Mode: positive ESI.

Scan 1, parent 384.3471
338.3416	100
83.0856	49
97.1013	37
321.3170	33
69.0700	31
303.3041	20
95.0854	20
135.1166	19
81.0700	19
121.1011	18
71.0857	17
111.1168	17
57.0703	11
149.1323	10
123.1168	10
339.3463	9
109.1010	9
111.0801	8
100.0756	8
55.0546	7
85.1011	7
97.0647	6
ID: Likely formula C23H45NO3 ([M+H]+, ion C23H46NO3+). Confidence 0.94. RT 2.8 min.
Ranked candidates for C23H45NO3 [M+H]+: 14% 23-amino-23-oxotricosanoic acid, NC(=O)CCCCCCCCCCCCCCCCCCCCCC(=O)O; 86% not listed
Peak assignments: 55.0546 C4H7+; 57.0703 C4H9+; 69.0700 C5H9+; 71.0857 C5H11+; 81.0700 C6H9+; 83.0856 C6H11+; 85.1011 C6H13+; 95.0854 C7H11+; 97.0647 C6H9O+; 97.1013 C7H13+; 100.0756 C5H10NO+; 109.1010 C8H13+; 111.0801 C7H11O+; 111.1168 C8H15+; 121.1011 C9H13+; 123.1168 C9H15+; 135.1166 C10H15+; 149.1323 C11H17+; 303.3041 C22H39+; 338.3416 C22H44NO+

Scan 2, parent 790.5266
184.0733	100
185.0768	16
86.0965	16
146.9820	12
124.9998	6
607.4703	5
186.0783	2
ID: Not annotated. RT 2.7 min.

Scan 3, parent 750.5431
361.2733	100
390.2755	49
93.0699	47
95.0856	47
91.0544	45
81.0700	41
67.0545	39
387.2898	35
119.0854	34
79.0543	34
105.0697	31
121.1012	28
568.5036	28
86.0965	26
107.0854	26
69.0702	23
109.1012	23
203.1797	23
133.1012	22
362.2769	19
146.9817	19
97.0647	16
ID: Composition C43H77NO7P+; not identified further. Class: Glycerophospholipids. Confidence 1.00. RT 2.8 min.
Peak assignments: 67.0545 C5H7+; 69.0702 C5H9+; 79.0543 C6H7+; 81.0700 C6H9+; 86.0965 C5H12N+; 91.0544 C7H7+; 93.0699 C7H9+; 95.0856 C7H11+; 97.0647 C6H9O+; 105.0697 C8H9+; 107.0854 C8H11+; 109.1012 C8H13+; 119.0854 C9H11+; 121.1012 C9H13+; 133.1012 C10H13+; 203.1797 C15H23+; 361.2733 C23H37O3+; 387.2898 C25H39O3+; 390.2755 C20H41NO4P+

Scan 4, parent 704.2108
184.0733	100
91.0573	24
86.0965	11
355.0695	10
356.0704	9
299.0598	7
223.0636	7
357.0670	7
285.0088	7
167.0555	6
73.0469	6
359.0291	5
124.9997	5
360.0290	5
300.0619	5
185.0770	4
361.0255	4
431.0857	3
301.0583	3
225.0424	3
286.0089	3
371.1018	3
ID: Level 4: C25H42N3O16PS | [M+H]+. RT 2.9 min.
Peak assignments: 86.0965 C5H12N+; 91.0573 C4H11S+; 124.9997 C2H6O4P+; 167.0555 C5H11O6+; 184.0733 C5H15NO4P+

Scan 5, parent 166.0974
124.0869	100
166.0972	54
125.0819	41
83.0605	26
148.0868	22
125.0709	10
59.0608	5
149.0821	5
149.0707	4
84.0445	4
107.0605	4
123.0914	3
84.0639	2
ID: Composition C8H12N3O+; not identified further. Confidence 0.99. RT 3.3 min.
Peak assignments: 59.0608 C2H7N2+; 83.0605 C4H7N2+; 84.0445 C4H6NO+; 107.0605 C6H7N2+; 124.0869 C6H10N3+; 125.0709 C6H9N2O+; 148.0868 C8H10N3+; 149.0707 C8H9N2O+; 166.0972 precursor

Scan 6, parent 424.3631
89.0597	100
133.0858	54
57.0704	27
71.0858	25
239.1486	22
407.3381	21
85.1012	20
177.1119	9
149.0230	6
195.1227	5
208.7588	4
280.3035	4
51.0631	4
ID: [M+NH4]+ of C22H46O6: Laureth-5, CCCCCCCCCCCCOCCOCCOCCOCCOCCO, or an isomer much like it. Class: Organooxygen compounds. Confidence 0.93. RT 2.7 min.
Ranked candidates for C22H46O6 [M+NH4]+: 49% Laureth-5, CCCCCCCCCCCCOCCOCCOCCOCCOCCO; 7% CCCCCC(C)CCCCCOCCOCCOCCOCCOCCO; 6% CCCCCCCCC(C)CCOCCOCCOCCOCCOCCO; 3% CCCCCCC(C)CCCCOCCOCCOCCOCCOCCO; 35% not listed
Peak assignments: 57.0704 C4H9+; 71.0858 C5H11+; 85.1012 C6H13+; 195.1227 C8H19O5+; 239.1486 C10H23O6+; 407.3381 C22H47O6+

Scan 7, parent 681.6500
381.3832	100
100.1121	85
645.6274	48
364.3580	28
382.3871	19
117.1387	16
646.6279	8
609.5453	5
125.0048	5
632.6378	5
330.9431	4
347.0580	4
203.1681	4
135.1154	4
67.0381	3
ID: Likely formula C42H84N2O4 ([M+H]+, ion C42H85N2O4+). Class: Fatty Acyls. Confidence 0.97. RT 2.9 min.
Ranked candidates for C42H84N2O4 [M+H]+: 30% CCCCCCC(O)CCCCCCCCCCC(=O)NCCCCCCNC(=O)CCCCCCCCCCC(O)CCCCCC; 70% not listed
Peak assignments: 100.1121 C6H14N+; 117.1387 C6H17N2+; 364.3580 C24H46NO+; 381.3832 C24H49N2O+; 645.6274 C42H81N2O2+

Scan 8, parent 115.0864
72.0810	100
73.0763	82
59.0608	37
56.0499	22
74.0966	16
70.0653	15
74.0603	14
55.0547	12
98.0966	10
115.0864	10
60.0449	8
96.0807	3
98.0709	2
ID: Likely formula C5H10N2O ([M+H]+, ion C5H11N2O+). Confidence 0.91. RT 2.7 min.
Peak assignments: 55.0547 C4H7+; 56.0499 C3H6N+; 59.0608 C2H7N2+; 60.0449 C2H6NO+; 70.0653 C4H8N+; 72.0810 C4H10N+; 73.0763 C3H9N2+; 74.0603 C3H8NO+; 115.0864 precursor

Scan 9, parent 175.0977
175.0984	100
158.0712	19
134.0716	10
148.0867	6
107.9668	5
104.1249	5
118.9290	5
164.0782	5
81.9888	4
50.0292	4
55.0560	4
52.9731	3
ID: Composition C9H11N4+; not identified further. Confidence 0.96. RT 3.3 min.
Peak assignments: 134.0716 C7H8N3+; 148.0867 C8H10N3+; 158.0712 C9H8N3+; 175.0984 precursor

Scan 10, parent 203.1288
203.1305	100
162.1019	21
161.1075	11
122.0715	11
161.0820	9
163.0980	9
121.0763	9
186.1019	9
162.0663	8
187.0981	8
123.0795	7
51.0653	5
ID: Composition C11H15N4+; not identified further. Confidence 0.97. RT 2.9 min.
Peak assignments: 121.0763 C7H9N2+; 122.0715 C6H8N3+; 123.0795 C6H9N3+•; 161.0820 C8H9N4+; 161.1075 C10H13N2+; 162.1019 C9H12N3+; 163.0980 C8H11N4+; 186.1019 C11H12N3+; 187.0981 C10H11N4+; 203.1305 precursor

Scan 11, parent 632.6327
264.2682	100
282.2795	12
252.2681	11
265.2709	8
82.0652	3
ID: [M+H-H2O]+ of Cer 18:1;O2/24:0, C42H83NO3 (rule-based lipid annotation). Double-bond positions are not determined. RT 3.6 min.
Peak assignments: 252.2681 C17H34N+; 264.2682 C18H34N+; 282.2795 C18H36NO+

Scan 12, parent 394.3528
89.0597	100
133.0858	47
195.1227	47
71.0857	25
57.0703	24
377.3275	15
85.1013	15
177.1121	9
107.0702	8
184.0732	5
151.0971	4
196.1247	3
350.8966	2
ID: Likely formula C21H44O5 ([M+NH4]+, ion C21H48NO5+). Class: Organooxygen compounds. Confidence 0.99. RT 2.7 min.
Ranked candidates for C21H44O5 [M+NH4]+: 30% 2-[2-[2-(2-tridecoxyethoxy)ethoxy]ethoxy]ethanol, CCCCCCCCCCCCCOCCOCCOCCOCCO; 5% 2-[2-[2-[2-(11-methyldodecoxy)ethoxy]ethoxy]ethoxy]ethanol, CC(C)CCCCCCCCCCOCCOCCOCCOCCO; 65% not listed
Peak assignments: 57.0703 C4H9+; 71.0857 C5H11+; 85.1013 C6H13+; 107.0702 C4H11O3+; 151.0971 C6H15O4+; 195.1227 C8H19O5+; 377.3275 C21H45O5+

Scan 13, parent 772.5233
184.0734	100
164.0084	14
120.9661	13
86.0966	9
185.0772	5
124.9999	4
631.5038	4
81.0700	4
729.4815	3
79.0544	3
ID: Unknown. RT 2.7 min.

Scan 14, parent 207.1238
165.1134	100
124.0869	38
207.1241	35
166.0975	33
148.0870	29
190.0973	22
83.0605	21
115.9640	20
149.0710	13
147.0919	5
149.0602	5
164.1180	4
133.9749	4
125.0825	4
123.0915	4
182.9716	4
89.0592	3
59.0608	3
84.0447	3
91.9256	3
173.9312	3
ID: Composition C10H15N4O+; not identified further. Confidence 0.95. RT 3.0 min.
Peak assignments: 83.0605 C4H7N2+; 124.0869 C6H10N3+; 147.0919 C9H11N2+; 148.0870 C8H10N3+; 149.0710 C8H9N2O+; 164.1180 C9H14N3+; 165.1134 C8H13N4+; 166.0975 C8H12N3O+; 190.0973 C10H12N3O+; 207.1241 precursor

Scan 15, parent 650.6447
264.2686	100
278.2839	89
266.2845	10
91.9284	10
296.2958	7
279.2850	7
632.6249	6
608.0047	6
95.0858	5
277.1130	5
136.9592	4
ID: Likely formula C42H83NO3 ([M+H]+, ion C42H84NO3+). Class: Sphingolipids. Confidence 0.95. RT 3.3 min.
Peak assignments: 95.0858 C7H11+; 264.2686 C18H34N+; 266.2845 C18H36N+; 278.2839 C19H36N+; 296.2958 C19H38NO+

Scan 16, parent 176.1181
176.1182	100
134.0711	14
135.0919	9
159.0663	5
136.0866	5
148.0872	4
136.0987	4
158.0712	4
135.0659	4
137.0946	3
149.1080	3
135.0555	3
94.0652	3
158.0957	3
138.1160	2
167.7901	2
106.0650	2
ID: Composition C10H14N3+; not identified further. Confidence 0.99. RT 3.1 min.
Peak assignments: 94.0652 C6H8N+; 106.0650 C7H8N+; 134.0711 C7H8N3+; 135.0919 C8H11N2+; 136.0866 C7H10N3+; 136.0987 C8H12N2+•; 137.0946 C7H11N3+•; 148.0872 C8H10N3+; 149.1080 C9H13N2+; 176.1182 precursor

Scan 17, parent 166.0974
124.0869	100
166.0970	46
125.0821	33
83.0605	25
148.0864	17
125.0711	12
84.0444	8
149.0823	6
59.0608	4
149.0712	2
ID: Composition C8H12N3O+; not identified further. Confidence 0.99. RT 3.8 min.
Peak assignments: 83.0605 C4H7N2+; 84.0444 C4H6NO+; 124.0869 C6H10N3+; 125.0711 C6H9N2O+; 148.0864 C8H10N3+; 166.0970 precursor

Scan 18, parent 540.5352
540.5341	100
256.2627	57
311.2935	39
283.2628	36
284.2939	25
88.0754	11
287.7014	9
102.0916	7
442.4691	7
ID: Composition C34H70NO3+; not identified further. Confidence 0.99. RT 2.8 min.
Peak assignments: 88.0754 C4H10NO+; 102.0916 C5H12NO+; 256.2627 C16H34NO+; 283.2628 C18H35O2+; 284.2939 C18H38NO+; 311.2935 C20H39O2+; 540.5341 precursor

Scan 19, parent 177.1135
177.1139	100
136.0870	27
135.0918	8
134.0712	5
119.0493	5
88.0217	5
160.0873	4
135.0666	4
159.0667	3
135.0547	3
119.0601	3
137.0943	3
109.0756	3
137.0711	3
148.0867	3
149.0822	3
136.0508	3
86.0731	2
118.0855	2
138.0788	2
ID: Composition C9H13N4+; not identified further. Confidence 1.00. RT 3.1 min.
Peak assignments: 109.0756 C6H9N2+; 119.0601 C7H7N2+; 134.0712 C7H8N3+; 135.0666 C6H7N4+; 135.0918 C8H11N2+; 136.0870 C7H10N3+; 137.0943 C7H11N3+•; 148.0867 C8H10N3+; 149.0822 C7H9N4+; 160.0873 C9H10N3+; 177.1139 precursor

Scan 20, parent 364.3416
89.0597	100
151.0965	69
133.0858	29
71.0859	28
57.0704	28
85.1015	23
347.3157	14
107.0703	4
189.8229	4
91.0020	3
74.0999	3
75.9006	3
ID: Likely formula C20H42O4 ([M+NH4]+, ion C20H46NO4+). Class: Organooxygen compounds. Confidence 0.95. RT 2.8 min.
Ranked candidates for C20H42O4 [M+NH4]+: 53% 2-[2-(2-tetradecoxyethoxy)ethoxy]ethanol, CCCCCCCCCCCCCCOCCOCCOCCO; 47% not listed
Peak assignments: 57.0704 C4H9+; 71.0859 C5H11+; 85.1015 C6H13+; 107.0703 C4H11O3+; 151.0965 C6H15O4+; 347.3157 C20H43O4+

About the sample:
MS platform: Q Exactive
Study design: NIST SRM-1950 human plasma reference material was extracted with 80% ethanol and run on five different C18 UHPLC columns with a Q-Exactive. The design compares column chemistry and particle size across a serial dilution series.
Sample metadata: method: Kinetex 1.3 um C18; run type: blank
Title: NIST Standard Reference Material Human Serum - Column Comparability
